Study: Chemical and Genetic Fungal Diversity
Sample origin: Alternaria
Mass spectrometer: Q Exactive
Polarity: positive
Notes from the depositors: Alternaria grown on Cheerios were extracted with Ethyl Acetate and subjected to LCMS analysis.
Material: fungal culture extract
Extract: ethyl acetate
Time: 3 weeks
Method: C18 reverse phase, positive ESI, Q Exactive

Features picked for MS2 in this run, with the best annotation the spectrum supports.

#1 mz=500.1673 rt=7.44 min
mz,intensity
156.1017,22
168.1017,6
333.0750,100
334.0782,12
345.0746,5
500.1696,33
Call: No annotation.

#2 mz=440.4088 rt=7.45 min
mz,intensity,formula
62.0602,17,C2H8NO+
85.0646,7,C5H9O+
102.0912,17,C5H12NO+
123.1166,6,C9H15+
201.1634,9,C15H21+
283.2625,44,C18H35O2+ (loss of C9H19NO)
300.2891,12,C18H38NO2+ (loss of C9H16O)
340.3202,74,C21H42NO2+ (loss of C6H12O)
341.3233,10,
440.4088,100,C27H54NO3+ (precursor)
Call: Likely formula C27H53NO3 ([M+H]+, ion C27H54NO3+).
Structure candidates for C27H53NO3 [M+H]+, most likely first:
CCCCCCCCCCCCCCCC(=O)OCCN1C(C)(C)CC(O)CC1(C)C (in silico): 0.20
other: 0.80

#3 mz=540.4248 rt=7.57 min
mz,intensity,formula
81.0698,12,C6H9+
84.0806,6,C5H10N+
102.0912,26,C5H12NO+
123.1166,38,C9H15+
184.1693,5,C11H22NO+
283.2626,44,C18H35O2+
284.2662,4,
340.3201,100,C21H42NO2+
341.3234,12,
540.4258,54,C31H58NO6+ (precursor)
Call: Likely formula C31H57NO6 ([M+H]+, ion C31H58NO6+). Class: Fatty Acyls.
Structure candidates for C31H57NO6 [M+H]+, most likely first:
CCCCCCCCCCCCCCCC(=O)OCCN1C(C)(C)CC(OC(=O)CCC(=O)O)CC1(C)C (in silico): 0.23
other: 0.77

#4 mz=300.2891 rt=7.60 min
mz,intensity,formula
57.0701,7,C4H9+
62.0602,100,C2H8NO+
71.0855,7,C5H11+
95.0854,5,C7H11+
259.0596,18,
283.2624,15,C18H35O2+ (loss of NH3)
300.2891,22,C18H38NO2+ (precursor)
Call: [M+H]+ of Palmitoylethanolamide (C18H37NO2); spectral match. CCCCCCCCCCCCCCCC(=O)NCCO Shorthand NAE 16:0. Branching and double-bond position are not determined by this spectrum. Belongs to Organic acids and derivatives > Carboximidic acids and derivatives.

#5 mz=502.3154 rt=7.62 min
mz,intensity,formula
85.0646,11,C5H9O+
91.0540,7,C7H7+
111.0802,9,
127.0752,6,
133.1009,100,C10H13+
134.1043,5,
149.0958,29,C10H13O+
153.0907,10,C9H13O2+
171.1012,20,C9H15O3+
189.1118,16,C9H17O4+
Call: [M+NH4]+ of C29H40O6; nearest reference CCCc1ccc(C2OC(C(O)CO)C3OC(c4ccc(CCC)cc4)OC(CCC)C3O2)cc1, or a close isomer. Class: Benzenoids / Benzene and substituted derivatives.

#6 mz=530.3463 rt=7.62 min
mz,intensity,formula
85.0647,10,C5H9O+
91.0540,6,C7H7+
111.0802,7,C7H11O+
127.0751,5,C7H11O2+
133.1010,100,C10H13+
134.1042,7,
149.0958,23,C10H13O+
153.0907,9,C9H13O2+
171.1013,21,C9H15O3+
189.1118,20,C9H17O4+
Call: Composition C31H48NO6+; not identified further. Class: Benzene and substituted derivatives.

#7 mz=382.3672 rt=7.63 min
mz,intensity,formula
55.0545,16,C4H7+
62.0602,100,C2H8NO+
81.0698,6,C6H9+
83.0854,17,C6H11+
283.2626,89,C18H35O2+ (loss of C6H13N)
284.2659,10,
300.2890,67,C18H38NO2+ (loss of C6H10)
301.2925,8,
314.1747,6,
382.3670,73,C24H48NO2+ (precursor)
Call: Fragments are those of a N-acylethanolamine. Mass fits NAE 22:1, C24H47NO2, as [M+H]+.

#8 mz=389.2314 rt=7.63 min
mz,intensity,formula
81.0698,15,C6H9+
95.0854,16,C7H11+
109.1011,17,C8H13+
135.1166,13,C10H15+
179.0336,46,C9H7O4+
181.0492,28,C9H9O4+
197.0442,90,C9H9O5+ (loss of C14H24)
214.1071,11,
371.2208,100,C23H31O4+ (loss of H2O)
372.2241,16,
Call: Composition C23H33O5+; not identified further.

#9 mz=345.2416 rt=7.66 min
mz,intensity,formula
95.0490,100,C6H7O+
109.1010,86,C8H13+
123.0438,89,C7H7O2+
135.1165,36,C10H15+
155.0699,71,C8H11O3+ (loss of C14H22)
189.1635,40,C14H21+ (loss of C8H12O3)
191.1791,42,C14H23+ (loss of C8H10O3)
295.2049,41,C21H27O+ (loss of CH6O2)
327.2310,32,C22H31O2+ (loss of H2O)
345.2419,51,C22H33O3+ (precursor)
Call: Composition C22H33O3+; not identified further. Class: Prenol lipids.

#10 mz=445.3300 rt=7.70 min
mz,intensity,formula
57.0701,18,C4H9+
69.0699,91,C5H9+
83.0854,29,C6H11+
125.1323,18,C9H17+
161.1322,15,C12H17+
385.3093,12,C26H41O2+ (loss of C2H4O2)
409.3099,32,C28H41O2+ (loss of 2 H2O)
427.3198,100,C28H43O3+ (loss of H2O)
428.3241,20,
445.3314,31,C28H45O4+ (precursor)
Call: Composition C28H45O4+; not identified further.

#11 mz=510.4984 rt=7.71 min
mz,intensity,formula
127.1116,4,C8H15O+
184.1693,100,C11H22NO+
185.1727,6,
310.3099,8,C20H40NO+
510.4986,80,C31H64N3O2+ (precursor)
Call: Likely formula C31H63N3O2 ([M+H]+, ion C31H64N3O2+). Class: Fatty Acyls.
Structure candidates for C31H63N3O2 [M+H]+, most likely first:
CCCCCCCCCCCCCCCC(=O)NCCCCNCCCNC(=O)CCCCCCC (in silico): 0.20
other: 0.80

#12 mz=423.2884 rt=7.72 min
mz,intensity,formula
81.0698,26,C6H9+
95.0854,27,C7H11+
107.0854,32,C8H11+
121.1010,24,C9H13+
123.1166,24,C9H15+
137.1323,100,C10H17+
173.0958,67,C12H13O+
181.1583,31,C12H21O+
213.1270,19,C15H17O+
423.2877,34,C28H39O3+ (precursor)
Call: Tentative composition C28H39O3+.
